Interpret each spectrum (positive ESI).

{"title": "F1", "precursor_mz": 786.6021, "precursor_charge": "1+", "collision_energy": 27, "peaks": [[86.0960, 3], [124.9991, 2], [184.0720, 100, "C5H15NO4P+"], [786.5956, 2, "precursor"]]}
ID: Composition C44H85NO8P+; not identified further. Likely class: Glycerophospholipids. Estimated probability 1.00. Eluted at 12.1 min.

{"title": "F2", "precursor_mz": 590.5511, "precursor_charge": "1+", "collision_energy": 27, "peaks": [[81.0694, 1], [93.0694, 1], [95.0850, 2], [105.0693, 1], [109.1006, 1], [119.0848, 1], [121.1004, 1], [123.1160, 1], [135.1159, 1], [191.1780, 1], [205.1936, 2], [217.1935, 4], [220.2044, 5, "C15H26N+"], [222.2200, 1], [234.2199, 100, "C16H28N+"], [235.2037, 2], [252.2304, 1], [293.2456, 1], [356.3495, 2], [572.5361, 26, "C38H70NO2+ (H2O lost)"]]}
ID: Composition C38H72NO3+; not identified further. Estimated probability 1.00. Eluted at 12.1 min.

{"title": "F3", "precursor_mz": 676.5519, "precursor_charge": "1+", "collision_energy": 27, "peaks": [[81.0695, 10, "C6H9+"], [83.0851, 4, "C6H11+"], [93.0694, 7, "C7H9+"], [95.0850, 15, "C7H11+"], [97.1007, 4], [105.0691, 2], [107.0849, 6, "C8H11+"], [109.1005, 10, "C8H13+"], [117.0540, 4, "C5H9O3+"], [119.0848, 4], [121.1004, 12, "C9H13+"], [123.1161, 6, "C9H15+"], [131.0844, 3], [133.1004, 6, "C10H13+"], [135.1159, 10, "C10H15+"], [137.1314, 3], [145.1001, 3], [147.1159, 5, "C11H15+"], [149.1315, 9, "C11H17+"], [159.1156, 3], [161.1313, 6, "C12H17+"], [163.1469, 5, "C12H19+"], [173.1312, 4], [175.1468, 5, "C13H19+"], [184.0715, 3], [187.1463, 2], [243.2090, 6, "C18H27+"], [245.2243, 5, "C18H29+"], [261.2192, 22, "C18H29O+"], [263.2349, 11, "C18H31O+"], [265.2506, 7, "C18H33O+"], [317.2449, 5, "C21H33O2+"], [377.2658, 64, "C23H37O4+"], [379.2814, 100, "C23H39O4+"], [381.2971, 41, "C23H41O4+"], [599.4993, 32, "C39H67O4+ (C2H7NO2 lost)"]]}
ID: Likely formula C41H70O6 ([M+NH4]+, ion C41H74NO6+). Likely class: Glycerolipids. Estimated probability 0.99. Eluted at 12.1 min.

{"title": "F4", "precursor_mz": 812.6169, "precursor_charge": "1+", "collision_energy": 27, "peaks": [[86.0960, 3], [124.9991, 2], [184.0721, 100, "C5H15NO4P+"], [812.6109, 1, "precursor"]]}
ID: Lipid PC 38:3 (C46H86NO8P, [M+H]+); chains and positions are not fixed. Estimated probability 0.96. Eluted at 12.1 min.

{"title": "F5", "precursor_mz": 575.5035, "precursor_charge": "1+", "collision_energy": 27, "peaks": [[81.0694, 17, "C6H9+"], [83.0850, 7, "C6H11+"], [85.1007, 6, "C6H13+"], [93.0695, 4, "C7H9+"], [95.0850, 27, "C7H11+"], [97.1007, 10, "C7H13+"], [105.0694, 2, "C8H9+"], [107.0848, 4, "C8H11+"], [109.1005, 19, "C8H13+"], [111.1160, 2, "C8H15+"], [119.0846, 2, "C9H11+"], [121.1003, 7, "C9H13+"], [123.1160, 13, "C9H15+"], [125.1315, 3, "C9H17+"], [133.1001, 3, "C10H13+"], [135.1158, 5, "C10H15+"], [137.1316, 7, "C10H17+"], [147.1158, 4, "C11H15+"], [149.1313, 6, "C11H17+"], [151.1470, 4, "C11H19+"], [161.1311, 4, "C12H17+"], [163.1470, 5, "C12H19+"], [165.1625, 2, "C12H21+"], [175.1469, 4, "C13H19+"], [189.1622, 2, "C14H21+"], [203.1779, 2, "C15H23+"], [221.2248, 2, "C16H29+"], [239.2350, 9, "C16H31O+"], [245.2243, 9, "C18H29+"], [263.2348, 16, "C18H31O+"], [283.2610, 2, "C18H35O2+"], [284.2641, 3], [313.2714, 8, "C19H37O3+"], [319.2609, 3, "C21H35O2+"], [335.2545, 2], [575.4993, 100, "precursor"]]}
ID: Composition C37H67O4+; not identified further. Likely class: Glycerolipids. Estimated probability 0.99. Eluted at 12.2 min.

{"title": "F6", "precursor_mz": 636.5568, "precursor_charge": "1+", "collision_energy": 27, "peaks": [[81.0695, 6, "C6H9+"], [83.0851, 3], [93.0693, 1], [95.0850, 9, "C7H11+"], [97.1006, 4, "C7H13+"], [107.0849, 2], [109.1006, 7, "C8H13+"], [111.1162, 2], [119.0847, 1], [121.1004, 5, "C9H13+"], [123.1161, 4], [133.1004, 2], [135.1160, 5, "C10H15+"], [137.1317, 2], [147.1159, 2], [149.1315, 3], [151.1471, 1], [161.1314, 1], [163.1470, 2], [165.1626, 1], [175.1470, 2], [177.1624, 1], [245.2245, 4, "C18H29+"], [247.2400, 2], [263.2351, 7, "C18H31O+"], [265.2505, 5, "C18H33O+"], [319.2610, 1], [337.2712, 83, "C21H37O3+"], [339.2868, 100, "C21H39O3+"], [527.4783, 2], [545.4896, 1], [601.5148, 53, "C39H69O4+ (H2O + NH3 lost)"], [619.5249, 2]]}
ID: Level 3: DG 18:1_18:2 | C39H70O5 | [M+NH4]+. Eluted at 12.2 min.

{"title": "F7", "precursor_mz": 772.5859, "precursor_charge": "1+", "collision_energy": 27, "peaks": [[81.0695, 3], [83.0851, 2], [86.0960, 2], [95.0850, 5, "C7H11+"], [97.1007, 2], [109.1006, 3], [111.1162, 1], [121.1004, 2], [123.1161, 2], [124.9991, 1], [135.1159, 1], [137.1316, 1], [184.0720, 78, "C5H15NO4P+"], [185.0755, 1], [263.2350, 2], [265.2507, 1], [293.2817, 1], [295.2976, 1], [306.2768, 2], [337.2713, 1], [369.3337, 1], [631.5615, 100, "C41H75O4+"]]}
ID: Composition C43H83NO8P+; not identified further. Likely class: Glycerophospholipids. Estimated probability 1.00. Eluted at 12.2 min.

{"title": "F8", "precursor_mz": 798.6013, "precursor_charge": "1+", "collision_energy": 27, "peaks": [[81.0695, 2], [86.0960, 6, "C5H12N+"], [95.0851, 3], [97.1007, 1], [109.1005, 2], [123.1161, 2], [124.9991, 2], [146.9808, 7], [184.0720, 100, "C5H15NO4P+"], [185.0755, 4], [197.0795, 2], [234.2198, 3], [263.2353, 2], [321.3127, 3], [600.5675, 3], [603.5317, 1], [604.5358, 1], [614.5452, 1], [615.5486, 7, "C44H71O+"], [625.5128, 4, "C34H74O7P+"], [626.5154, 4], [657.5770, 43, "C43H77O4+"], [739.5388, 7], [749.5068, 2], [750.5070, 2], [798.5988, 2, "precursor"]]}
ID: Composition C45H85NO8P+; not identified further. Likely class: Glycerophospholipids. Estimated probability 0.99. Eluted at 12.2 min.

{"title": "F9", "precursor_mz": 733.6217, "precursor_charge": "1+", "collision_energy": 27, "peaks": [[86.0960, 3], [124.9991, 2], [184.0721, 100, "C5H15NO4P+"], [185.0753, 8], [186.0762, 3]]}
ID: Lipid: SM 36:0;O2 (C41H85N2O6P, [M+H]+). Eluted at 12.2 min.

{"title": "F10", "precursor_mz": 754.5755, "precursor_charge": "1+", "collision_energy": 27, "peaks": [[81.0694, 8, "C6H9+"], [83.0851, 2], [86.0959, 2], [93.0694, 4], [95.0850, 9, "C7H11+"], [97.0642, 2], [97.1006, 2], [105.0693, 2], [107.0849, 3], [109.1005, 6, "C8H13+"], [119.0847, 2], [121.1004, 6, "C9H13+"], [123.1160, 3], [133.1003, 2], [135.1160, 4, "C10H15+"], [145.1001, 1], [146.9807, 2], [147.1158, 2], [149.1314, 3], [159.1157, 1], [161.1313, 2], [163.1468, 1], [261.2195, 2], [304.2612, 1], [320.3286, 2], [322.3443, 8, "C22H44N+"], [335.2554, 100, "C21H35O3+"], [335.3281, 7, "C23H43O+"], [337.2710, 25, "C21H37O3+"], [340.3546, 1], [418.3049, 7, "C22H45NO4P+"], [420.3205, 31, "C22H47NO4P+"], [570.5179, 3], [571.5212, 17, "C42H67+"], [613.5509, 3], [695.5129, 13]]}
ID: Composition C43H81NO7P+; not identified further. Likely class: Glycerophospholipids. Estimated probability 0.97. Eluted at 12.2 min.

{"title": "F11", "precursor_mz": 742.5750, "precursor_charge": "1+", "collision_energy": 27, "peaks": [[80.0490, 1], [81.0694, 5, "C6H9+"], [83.0850, 2], [93.0694, 2], [95.0850, 6, "C7H11+"], [97.0642, 2], [97.1006, 3], [107.0848, 2], [109.1006, 4, "C8H13+"], [121.1004, 3], [123.1160, 2], [133.1005, 1], [135.1159, 3], [137.1315, 2], [147.1158, 1], [149.1315, 2], [161.1314, 1], [163.1470, 1], [245.2246, 1], [263.2347, 3], [306.2768, 1], [308.3287, 7, "C21H42N+"], [321.3127, 6, "C22H41O+"], [337.2710, 100, "C21H37O3+"], [406.3049, 29, "C21H45NO4P+"], [601.5134, 6, "C39H69O4+"], [601.5532, 2]]}
ID: Composition C42H81NO7P+; not identified further. Likely class: Glycerophospholipids. Estimated probability 0.99. Eluted at 12.3 min.

{"title": "F12", "precursor_mz": 624.5566, "precursor_charge": "1+", "collision_energy": 27, "peaks": [[81.0694, 6, "C6H9+"], [83.0851, 3], [85.1007, 1], [93.0694, 2], [95.0850, 10, "C7H11+"], [97.1006, 4, "C7H13+"], [107.0849, 2], [109.1005, 6, "C8H13+"], [111.1163, 2], [119.0846, 1], [121.1004, 3], [123.1160, 5, "C9H15+"], [133.1003, 1], [135.1160, 3], [137.1315, 2], [147.1157, 1], [149.1316, 3], [151.1470, 1], [161.1312, 2], [163.1470, 2], [165.1625, 1], [175.1465, 2], [245.2247, 5, "C18H29+"], [253.2506, 3], [263.2349, 7, "C18H31O+"], [265.2505, 1], [271.2607, 2], [325.2713, 18, "C20H37O3+"], [327.2868, 100, "C20H39O3+"], [337.2711, 76, "C21H37O3+"], [339.2868, 22, "C21H39O3+"], [589.5148, 66, "C38H69O4+ (H2O + NH3 lost)"]]}
ID: Fragments are those of a diacylglycerol. Mass fits DG 17:0_18:2, C38H70O5, as [M+NH4]+. Eluted at 12.3 min.

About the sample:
Species: Helicoverpa armigera
Acquired on: Thermo Fusion Tribrid Orbitrap
Treatment: artificial diet with rCanPI-7 protease inhibitor
Medium: artificial diet
Time: late response (48 h)
Material: whole larvae
Method: positive mode
Run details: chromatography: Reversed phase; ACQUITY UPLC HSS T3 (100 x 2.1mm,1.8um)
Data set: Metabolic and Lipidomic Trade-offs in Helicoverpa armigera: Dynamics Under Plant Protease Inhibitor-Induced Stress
